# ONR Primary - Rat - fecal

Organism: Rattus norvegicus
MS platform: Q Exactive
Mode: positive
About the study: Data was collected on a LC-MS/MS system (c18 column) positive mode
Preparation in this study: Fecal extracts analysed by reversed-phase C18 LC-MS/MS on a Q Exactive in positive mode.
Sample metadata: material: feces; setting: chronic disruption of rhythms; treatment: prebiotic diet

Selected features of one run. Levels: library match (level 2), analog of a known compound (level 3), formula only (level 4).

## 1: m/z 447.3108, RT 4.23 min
{81.070   123 <C6H9+> / 93.070   143 <C7H9+> / 95.086   156 <C7H11+> / 107.086   180 <C8H11+> / 109.101   155 <C8H13+> / 121.101   177 <C9H13+> / 123.117   66 <C9H15+> / 233.154   131 <C15H21O2+> / 261.149   68 <C16H21O3+> / 263.164   364 <C16H23O3+> / 393.279   125 <C27H37O2+> / 411.291   206 <C27H39O3+> / 429.301   999 <C27H41O4+> / 430.303   177}
What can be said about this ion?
Ion formula C27H43O5+; adduct and structure open. Estimated probability 1.00.

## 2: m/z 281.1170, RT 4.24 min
{105.070   34 / 107.049   55 <C7H7O+> / 133.065   999 <C9H9O+> / 134.068   44 / 149.060   90 <C9H9O2+> / 245.096   69 <C18H13O+> / 263.107   148 <C18H15O2+> / 281.117   203 <C18H17O3+ precursor>}
What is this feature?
Ion formula C18H17O3+; adduct and structure open. Likely class: Furanoid lignans. Estimated probability 0.98.
Chance of each structure for C18H18O4 [M+H-H2O]+: Enterolactone, O=C1OCC(Cc2cccc(O)c2)C1Cc1cccc(O)c1 (30%); not listed (70%)

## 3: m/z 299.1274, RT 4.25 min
{105.070   43 <C8H9+> / 107.049   726 <C7H7O+ from *Cc1cccc(O)c1> / 121.065   38 <C8H9O+> / 133.065   999 <C9H9O+> / 134.068   45 / 145.065   72 <C10H9O+> / 149.060   78 <C9H9O2+> / 159.081   44 <C11H11O+> / 235.112   60 <C17H15O+> / 245.096   75 <C18H13O+> / 253.196   30 / 263.107   192 <C18H15O2+> / 281.117   127 <C18H17O3+> / 299.128   61 <C18H19O4+ precursor>}
What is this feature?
Enterolactone, C18H18O4, [M+H]+, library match (level 2). SMILES O=C1OCC(Cc2cccc(O)c2)C1Cc1cccc(O)c1. Class: Furanoid lignans.

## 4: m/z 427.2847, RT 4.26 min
{81.070   113 <C6H9+> / 93.070   76 <C7H9+> / 107.086   82 <C8H11+> / 119.086   75 <C9H11+> / 145.101   73 <C11H13+> / 149.060   427 <C9H9O2+> / 153.128   225 <C10H17O+> / 165.091   114 <C10H13O2+> / 211.148   134 <C16H19+> / 239.143   238 <C17H19O+> / 257.154   474 <C17H21O2+> / 275.164   999 <C17H23O3+> / 276.168   82 / 355.263   86 <C24H35O2+>}
Identity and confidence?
Ion formula probably C27H39O4+. Estimated probability 0.87.

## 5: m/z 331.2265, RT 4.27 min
{95.086   233 <C7H11+> / 107.085   176 <C8H11+> / 109.101   230 <C8H13+> / 119.086   136 <C9H11+> / 121.101   216 <C9H13+> / 147.116   169 <C11H15+> / 161.133   232 <C12H17+> / 163.076   344 <C10H11O2+> / 171.117   310 <C13H15+> / 285.185   360 <C19H25O2+> / 295.206   244 <C21H27O+> / 313.182   170 / 313.216   388 <C21H29O2+> / 331.228   999 <C21H31O3+ precursor>}
Which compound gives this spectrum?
Ion formula C21H31O3+; adduct and structure open. Estimated probability 1.00.

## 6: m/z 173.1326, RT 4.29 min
{67.055   165 <C5H7+> / 89.071   61 / 95.085   49 <C7H11+> / 105.070   77 <C8H9+> / 109.101   186 <C8H13+> / 117.070   57 <C9H9+> / 122.019   72 / 131.086   586 <C10H11+> / 131.931   52 / 145.101   215 <C11H13+> / 149.941   205 / 149.960   70 / 150.014   344 / 173.133   999 <C13H17+ precursor>}
Annotation?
Ion formula C13H17+; adduct and structure open. Estimated probability 0.98.

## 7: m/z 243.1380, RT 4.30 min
{143.086   86 <C11H11+> / 147.080   87 <C10H11O+> / 159.081   74 <C11H11O+> / 163.075   138 <C10H11O2+> / 173.096   129 <C12H13O+> / 182.107   80 / 183.118   141 <C14H15+> / 197.133   244 <C15H17+> / 199.112   454 <C14H15O+> / 201.128   93 <C14H17O+> / 215.144   364 <C15H19O+> / 225.128   145 <C16H17O+> / 226.179   86 / 243.139   999 <C16H19O2+ precursor>}
Best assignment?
Ion formula C16H19O2+; adduct and structure open. Estimated probability 1.00.

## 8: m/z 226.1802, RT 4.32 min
{55.055   132 <C4H7+> / 69.071   123 <C5H9+> / 81.070   313 <C6H9+> / 83.086   324 <C6H11+> / 95.086   254 <C7H11+> / 97.101   185 <C7H13+> / 107.086   194 <C8H11+> / 111.081   108 <C7H11O+> / 121.101   180 <C9H13+> / 163.148   400 <C12H19+> / 180.175   799 <C12H22N+> / 181.159   123 <C12H21O+> / 208.171   118 / 226.181   999 <C13H24NO2+ precursor>}
Best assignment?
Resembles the [M+H-H2O]+ spectrum of FA 13:1;O2 (m/z 227.1642); the precursor differs by +HN -O. Ion formula C13H24NO2+. Reads as O replaced by NH (such as acid to amide). The scaffold is a hypothesis.

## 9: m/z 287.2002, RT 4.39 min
{69.070   77 <C5H9+> / 107.086   106 <C8H11+> / 109.101   95 <C8H13+> / 133.101   76 <C10H13+> / 145.101   84 <C11H13+> / 147.117   102 <C11H15+> / 157.102   80 <C12H13+> / 159.117   153 <C12H15+> / 173.133   177 <C13H17+> / 185.133   207 <C14H17+> / 199.148   105 <C15H19+> / 241.195   634 <C18H25+> / 269.189   179 / 287.200   999 <C19H27O2+ precursor>}
Best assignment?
Ion formula C19H27O2+; adduct and structure open. Estimated probability 1.00.

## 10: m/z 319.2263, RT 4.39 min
{81.070   421 <C6H9+> / 95.086   265 <C7H11+> / 105.070   251 <C8H9+> / 109.101   411 <C8H13+> / 123.118   310 <C9H15+> / 133.102   432 <C10H13+> / 147.117   751 <C11H15+> / 149.133   296 <C11H17+> / 193.123   628 <C12H17O2+> / 255.210   500 <C19H27+> / 273.189   219 / 273.222   999 <C19H29O+> / 301.216   359 <C20H29O2+> / 319.229   216 <C20H31O3+ precursor>}
What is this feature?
Ion formula C20H31O3+; adduct and structure open. Estimated probability 1.00.

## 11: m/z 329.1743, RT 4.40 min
{85.065   29 / 95.086   54 <C7H11+> / 181.101   52 <C14H13+> / 189.092   78 <C12H13O2+> / 195.118   44 <C15H15+> / 203.107   62 <C13H15O2+> / 227.107   152 <C15H15O2+> / 237.141   26 / 237.164   539 <C18H21+> / 238.167   27 / 283.169   999 <C19H23O2+> / 284.174   118 / 311.202   33 / 329.175   106 <C20H25O4+ precursor>}
Best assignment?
Ion formula C20H25O4+; adduct and structure open. Estimated probability 1.00.

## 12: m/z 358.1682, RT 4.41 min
{99.044   69 <C5H7O2+> / 133.101   23 / 148.088   33 / 187.112   20 / 199.112   55 <C14H15O+> / 215.143   60 <C15H19O+> / 227.074   201 <C11H15O3S+> / 243.138   736 <C16H19O2+> / 244.141   66 / 261.149   999 <C16H21O3+> / 262.152   100 / 323.131   36 / 341.142   289 <C17H25O5S+> / 342.146   37}
Which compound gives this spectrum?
Ion formula C17H28NO5S+; adduct and structure open. Estimated probability 0.97.

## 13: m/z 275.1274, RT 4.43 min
{95.086   65 <C7H11+> / 105.070   43 <C8H9+> / 107.086   31 <C8H11+> / 121.101   39 <C9H13+> / 133.065   142 <C9H9O+> / 149.060   30 <C9H9O2+> / 151.076   101 <C9H11O2+> / 161.060   44 <C10H9O2+> / 162.068   72 <C10H10O2+•> / 173.133   24 <C13H17+> / 179.070   96 <C10H11O3+> / 229.195   42 / 257.118   48 <C16H17O3+> / 275.128   999 <C16H19O4+ precursor>}
What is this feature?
Ion formula C16H19O4+; adduct and structure open. Estimated probability 1.00.

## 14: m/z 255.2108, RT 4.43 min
{81.070   47 <C6H9+> / 95.086   64 <C7H11+> / 107.086   67 <C8H11+> / 109.101   60 <C8H13+> / 131.086   61 <C10H11+> / 145.101   118 <C11H13+> / 147.117   64 <C11H15+> / 159.118   128 <C12H15+> / 161.133   42 <C12H17+> / 175.148   41 <C13H19+> / 185.133   38 <C14H17+> / 199.148   180 <C15H19+> / 213.164   41 <C16H21+> / 255.211   999 <C19H27+ precursor>}
What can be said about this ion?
Ion formula C19H27+; adduct and structure open. Likely class: Steroids and steroid derivatives. Estimated probability 1.00.

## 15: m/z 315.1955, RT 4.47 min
{95.086   96 <C7H11+> / 107.086   84 <C8H11+> / 109.101   68 <C8H13+> / 121.101   78 <C9H13+> / 131.086   84 <C10H11+> / 147.081   331 <C10H11O+> / 147.117   107 <C11H15+> / 161.096   94 <C11H13O+> / 209.133   228 <C16H17+> / 251.180   246 <C19H23+> / 269.190   588 <C19H25O+> / 287.200   77 <C19H27O2+> / 297.185   80 <C20H25O2+> / 315.196   999 <C20H27O3+ precursor>}
What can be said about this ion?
Ion formula C20H27O3+; adduct and structure open. Likely class: Prenol lipids. Estimated probability 1.00.

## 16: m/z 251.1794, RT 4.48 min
{167.086   216 <C13H11+> / 169.101   16 / 181.102   69 <C14H13+> / 194.109   29 / 195.117   30 / 208.124   67 / 209.133   761 <C16H17+> / 210.136   58 / 251.180   999 <C19H23+ precursor>}
Annotation?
Ion formula C19H23+; adduct and structure open. Estimated probability 1.00.

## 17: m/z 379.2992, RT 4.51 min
{81.070   123 <C6H9+> / 107.086   100 <C8H11+> / 109.101   269 <C8H13+> / 145.101   140 <C11H13+> / 157.102   118 <C12H13+> / 169.101   101 <C13H13+> / 171.117   109 <C13H15+> / 183.117   118 <C14H15+> / 197.133   142 <C15H17+> / 199.149   100 <C15H19+> / 211.148   112 <C16H19+> / 253.195   177 <C19H25+> / 361.290   121 <C27H37+> / 379.300   999 <C27H39O+ precursor>}
Which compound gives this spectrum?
Likely formula C27H42O3 ([M+H-2H2O]+, ion C27H39O+). Likely class: Steroids and steroid derivatives. Estimated probability 0.76.

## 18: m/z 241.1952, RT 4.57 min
{67.055   34 <C5H7+> / 81.070   38 <C6H9+> / 105.070   52 <C8H9+> / 107.086   127 <C8H11+> / 123.080   38 / 133.101   40 <C10H13+> / 145.101   128 <C11H13+> / 147.117   53 <C11H15+> / 159.117   120 <C12H15+> / 185.132   115 <C14H17+> / 199.149   36 <C15H19+> / 213.163   35 / 223.149   57 / 241.195   999 <C18H25+ precursor>}
Best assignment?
Ion formula C18H25+; adduct and structure open. Estimated probability 1.00.
Chance of each structure: 19 norandrosterone, CC12CCC3C4CCC(O)CC4CCC3C1CCC2=O as [M+H-2H2O]+ (20%); CC1=C2CCC3C4=C(CCC3C2CC1)CC(O)CC4 as [M+H-H2O]+ (8%); CC12C=CC3=C4CCCC=C4CCC3C1CCC2 as [M+H]+ (4%); CC12CCC3C4=C(CCCC4)CCC3C1CCC2=O as [M+H-H2O]+ (4%); not listed (64%)

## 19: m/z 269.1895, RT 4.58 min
{81.070   93 <C6H9+> / 95.086   103 <C7H11+> / 169.101   74 <C13H13+> / 175.112   181 <C12H15O+> / 181.101   117 <C14H13+> / 183.117   104 <C14H15+> / 189.127   150 <C13H17O+> / 195.117   739 <C15H15+> / 209.133   172 <C16H17+> / 213.128   180 <C15H17O+> / 223.148   167 <C17H19+> / 251.180   742 <C19H23+> / 252.183   69 / 269.190   999 <C19H25O+ precursor>}
What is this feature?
Ion formula C19H25O+; adduct and structure open. Estimated probability 1.00.

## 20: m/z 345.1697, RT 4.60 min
{107.086   22 / 155.086   20 / 157.101   59 <C12H13+> / 177.055   79 <C10H9O3+> / 217.086   999 <C13H13O3+> / 218.090   82 / 229.086   89 <C14H13O3+> / 243.102   72 <C15H15O3+> / 253.159   87 <C18H21O+> / 299.164   134 <C19H23O3+> / 345.170   442 <C20H25O5+ precursor>}
Best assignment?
Ion formula C20H25O5+; adduct and structure open. Likely class: Prenol lipids. Estimated probability 1.00.

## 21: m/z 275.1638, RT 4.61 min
{81.070   43 <C6H9+> / 96.092   28 / 97.065   54 <C6H9O+> / 107.049   537 <C7H7O+> / 109.065   32 <C7H9O+> / 109.102   103 <C8H13+> / 121.065   51 <C8H9O+> / 133.065   97 <C9H9O+> / 133.102   39 <C10H13+> / 147.080   328 <C10H11O+> / 159.081   80 <C11H11O+> / 173.097   161 <C12H13O+> / 229.159   190 <C16H21O+> / 275.165   999 <C17H23O3+ precursor>}
What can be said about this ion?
Ion formula C17H23O3+; adduct and structure open. Estimated probability 1.00.

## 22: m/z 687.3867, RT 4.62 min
{87.118   50 / 91.914   77 / 122.008   47 / 180.103   83 / 230.277   57 / 235.147   64 / 337.177   426 <C20H26NaO3+> / 338.183   69 / 355.189   999 <C20H28NaO4+> / 356.192   124 / 636.778   62}
Which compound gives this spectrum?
Ion formula C40H56NaO8+; adduct and structure open. Estimated probability 0.96.

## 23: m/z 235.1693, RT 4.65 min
{52.933   50 / 74.886   55 / 81.070   113 <C6H9+> / 93.070   123 <C7H9+> / 105.070   76 <C8H9+> / 107.086   80 <C8H11+> / 110.121   57 / 121.101   69 <C9H13+> / 175.149   100 / 179.107   73 <C11H15O2+> / 215.120   86 / 217.159   999 <C15H21O+> / 235.169   592 <C15H23O2+ precursor>}
What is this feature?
Ion formula C15H23O2+; adduct and structure open. Estimated probability 1.00.

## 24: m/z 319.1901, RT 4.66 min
{93.070   199 <C7H9+> / 95.086   181 <C7H11+> / 97.101   444 <C7H13+> / 109.101   212 <C8H13+> / 149.096   230 <C10H13O+> / 165.091   999 <C10H13O2+> / 177.091   383 <C11H13O2+> / 189.091   173 <C12H13O2+> / 203.107   900 <C13H15O2+> / 209.133   216 <C16H17+> / 223.149   188 <C17H19+> / 273.222   290 / 301.180   352 <C19H25O3+> / 319.191   190 <C19H27O4+ precursor>}
Best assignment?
Ion formula C19H27O4+; adduct and structure open. Estimated probability 0.99.

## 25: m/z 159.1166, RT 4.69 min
{57.070   11 <C4H9+> / 67.055   25 <C5H7+> / 91.054   21 <C7H7+> / 102.091   36 / 105.070   61 <C8H9+> / 117.070   113 <C9H9+> / 119.086   30 <C9H11+> / 129.070   23 <C10H9+> / 130.078   17 <C10H10+•> / 131.086   173 <C10H11+> / 143.086   16 <C11H11+> / 144.094   103 <C11H12+•> / 157.101   18 / 159.117   999 <C12H15+ precursor>}
Annotation?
Ion formula C12H15+; adduct and structure open. Estimated probability 1.00.

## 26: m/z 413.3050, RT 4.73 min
{81.070   110 <C6H9+> / 95.086   212 <C7H11+> / 105.070   112 <C8H9+> / 121.101   98 <C9H13+> / 131.085   110 <C10H11+> / 145.101   316 <C11H13+> / 159.117   200 <C12H15+> / 171.117   87 <C13H15+> / 173.134   89 / 299.200   999 <C20H27O2+> / 355.264   212 <C24H35O2+> / 373.199   226 / 395.294   219 <C27H39O2+> / 413.305   365 <C27H41O3+ precursor>}
What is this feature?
Ion formula C27H41O3+; adduct and structure open. Estimated probability 0.99.

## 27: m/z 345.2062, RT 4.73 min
{81.070   243 <C6H9+> / 95.086   187 <C7H11+> / 107.086   99 <C8H11+> / 109.101   232 <C8H13+> / 121.101   203 <C9H13+> / 133.101   94 <C10H13+> / 135.117   201 <C10H15+> / 147.117   73 <C11H15+> / 149.133   182 <C11H17+> / 151.112   83 <C10H15O+> / 165.092   278 <C10H13O2+> / 189.091   194 <C12H13O2+> / 203.107   622 <C13H15O2+> / 345.208   999 <C21H29O4+ precursor>}
Best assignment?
Ion formula C21H29O4+; adduct and structure open. Estimated probability 1.00.

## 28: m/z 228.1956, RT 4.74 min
{55.055   130 <C4H7+> / 67.055   253 <C5H7+> / 69.070   227 <C5H9+> / 81.070   424 <C6H9+> / 83.086   368 <C6H11+> / 95.086   999 <C7H11+> / 97.101   217 <C7H13+> / 105.071   72 <C8H9+> / 109.101   543 <C8H13+> / 119.085   85 <C9H11+> / 133.102   139 <C10H13+> / 175.148   486 <C13H19+> / 193.160   93 <C13H21O+> / 195.853   65}
Identity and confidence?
Ion formula C13H26NO2+; adduct and structure open. Estimated probability 1.00.

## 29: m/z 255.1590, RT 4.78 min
{57.070   102 <C4H9+> / 95.086   62 <C7H11+> / 109.101   192 <C8H13+> / 125.096   42 <C8H13O+> / 135.081   45 <C9H11O+> / 137.096   80 <C9H13O+> / 139.075   114 <C8H11O2+> / 149.133   124 <C11H17+> / 151.148   125 <C11H19+> / 167.143   82 <C11H19O+> / 191.143   41 <C13H19O+> / 195.138   999 <C12H19O2+> / 196.141   79 / 255.159   79 <C14H23O4+ precursor>}
Which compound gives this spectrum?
Ion formula C14H23O4+; adduct and structure open. Estimated probability 0.99.

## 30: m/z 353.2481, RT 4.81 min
{93.070   115 <C7H9+> / 95.086   110 <C7H11+> / 107.086   225 <C8H11+> / 121.101   210 <C9H13+> / 131.086   132 <C10H11+> / 145.101   191 <C11H13+> / 147.117   139 <C11H15+> / 157.102   139 <C12H13+> / 159.117   148 <C12H15+> / 173.132   117 <C13H17+> / 211.148   133 <C16H19+> / 255.211   199 <C19H27+> / 335.238   585 <C24H31O+> / 353.249   999 <C24H33O2+ precursor>}
What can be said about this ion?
Ion formula probably C24H33O2+. Estimated probability 0.78.

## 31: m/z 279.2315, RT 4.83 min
{67.055   689 <C5H7+> / 69.070   104 <C5H9+> / 81.070   999 <C6H9+> / 93.070   91 <C7H9+> / 95.086   807 <C7H11+> / 107.086   116 <C8H11+> / 109.101   381 <C8H13+> / 121.101   87 <C9H13+> / 123.117   235 <C9H15+> / 135.117   91 <C10H15+> / 137.133   163 <C10H17+> / 149.133   97 <C11H17+> / 173.133   133 / 279.232   312 <C18H31O2+ precursor>}
Which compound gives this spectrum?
Ion formula C18H31O2+; adduct and structure open. Estimated probability 1.00.

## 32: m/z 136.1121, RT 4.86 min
{67.055   25 <C5H7+> / 70.942   19 / 79.054   18 <C6H7+> / 81.070   17 <C6H9+> / 91.054   28 <C7H7+> / 93.070   67 <C7H9+> / 95.086   15 <C7H11+> / 107.086   76 <C8H11+> / 115.929   15 / 121.089   29 <C8H11N+•> / 136.112   999 <C9H14N+ precursor>}
Annotation?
Ion formula C9H14N+; adduct and structure open. Estimated probability 1.00.

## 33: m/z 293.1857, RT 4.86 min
{83.086   51 <C6H11+> / 108.081   387 <C7H10N+> / 126.091   69 <C7H12NO+> / 150.091   135 <C9H12NO+> / 168.102   999 <C9H14NO2+> / 169.106   31 / 275.176   47 <C16H23N2O2+> / 293.185   45 <C16H25N2O3+ precursor>}
Best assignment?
Ion formula C16H25N2O3+; adduct and structure open. Estimated probability 0.98.
